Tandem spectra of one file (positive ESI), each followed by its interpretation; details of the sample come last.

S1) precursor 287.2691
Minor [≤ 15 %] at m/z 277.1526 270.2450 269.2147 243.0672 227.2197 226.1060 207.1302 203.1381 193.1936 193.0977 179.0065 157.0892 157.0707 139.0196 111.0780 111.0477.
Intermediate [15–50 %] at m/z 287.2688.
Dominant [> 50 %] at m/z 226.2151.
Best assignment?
The ion is C16H35N2O2+. Confidence 0.95. Eluted at 4.5 min.
Peak formulas, by exact mass: 193.1936 C14H25+; 226.2151 C14H28NO+; 287.2688 C16H35N2O2+ (precursor)

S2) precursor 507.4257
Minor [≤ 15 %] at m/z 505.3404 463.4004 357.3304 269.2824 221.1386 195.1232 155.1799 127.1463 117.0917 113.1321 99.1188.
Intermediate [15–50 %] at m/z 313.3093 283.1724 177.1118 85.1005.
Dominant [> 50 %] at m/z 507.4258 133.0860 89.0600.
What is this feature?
Ion C28H59O7+, likely [M+H]+ of C28H58O7; structure open. Likely class: Organooxygen compounds. Confidence 0.96. Eluted at 7.8 min.
Peak formulas, by exact mass: 85.1005 C6H13+; 113.1321 C8H17+; 155.1799 C11H23+; 269.2824 C18H37O+; 313.3093 C20H41O2+; 507.4258 C28H59O7+ (precursor)
Structure candidates for C28H58O7 [M+H]+, most likely first: CCCCCCCCCCCCCCCCOCCOCCOCCOCCOCCOCCO 38%; not listed 62%

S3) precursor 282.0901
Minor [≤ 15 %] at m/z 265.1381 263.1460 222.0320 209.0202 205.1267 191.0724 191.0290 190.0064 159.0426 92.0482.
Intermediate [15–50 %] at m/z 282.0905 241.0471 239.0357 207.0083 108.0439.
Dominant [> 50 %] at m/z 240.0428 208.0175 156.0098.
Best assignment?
C12H15N3O3S, seen as [M+H]+; assigned to Albendazole oxide, CCC[S+]([O-])c1ccc2nc(NC(=O)OC)[nH]c2c1. Likely class: Benzimidazoles. Confidence 0.98. Eluted at 2.5 min.
Peak formulas, by exact mass: 92.0482 C6H6N+; 108.0439 C6H6NO+; 207.0083 C8H5N3O2S+•; 208.0175 C8H6N3O2S+; 222.0320 C9H8N3O2S+; 239.0357 C9H9N3O3S+•; 240.0428 C9H10N3O3S+; 282.0905 C12H16N3O3S+ (precursor)
Structure candidates for C12H15N3O3S [M+H]+, most likely first: Albendazole oxide, CCC[S+]([O-])c1ccc2nc(NC(=O)OC)[nH]c2c1 98%; not listed 2%

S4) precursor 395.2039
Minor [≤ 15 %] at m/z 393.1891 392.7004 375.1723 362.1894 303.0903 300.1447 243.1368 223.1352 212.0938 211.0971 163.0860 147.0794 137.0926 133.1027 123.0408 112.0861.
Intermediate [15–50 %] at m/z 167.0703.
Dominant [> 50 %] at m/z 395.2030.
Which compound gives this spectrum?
The ion is C19H32NaO7+. This ion alone may not settle the call. Confidence 0.92. Eluted at 2.9 min.
Peak formulas, by exact mass: 123.0408 C5H8NaO2+; 137.0926 C7H14NaO+; 147.0794 C10H11O+; 167.0703 C9H11O3+; 243.1368 C16H19O2+; 395.2030 C19H32NaO7+ (precursor)

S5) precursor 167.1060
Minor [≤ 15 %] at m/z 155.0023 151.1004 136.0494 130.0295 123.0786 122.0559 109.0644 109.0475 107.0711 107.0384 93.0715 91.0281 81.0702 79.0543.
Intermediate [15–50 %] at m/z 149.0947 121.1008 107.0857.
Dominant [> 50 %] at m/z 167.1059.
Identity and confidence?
The ion is C10H15O2+. Confidence 0.93. Eluted at 2.4 min.
Peak formulas, by exact mass: 79.0543 C6H7+; 81.0702 C6H9+; 107.0857 C8H11+; 109.0644 C7H9O+; 121.1008 C9H13+; 149.0947 C10H13O+; 167.1059 C10H15O2+ (precursor)
Structure candidates for C10H14O2 [M+H]+, most likely first: Nepetalactone, CC1=COC(=O)C2C(C)CCC12 25%; C=C(C)C1CC(=O)C2(C)OC2C1 9%; Oxocamphor, CC1(C)C2CCC1(C=O)C(=O)C2 5%; not listed 61%
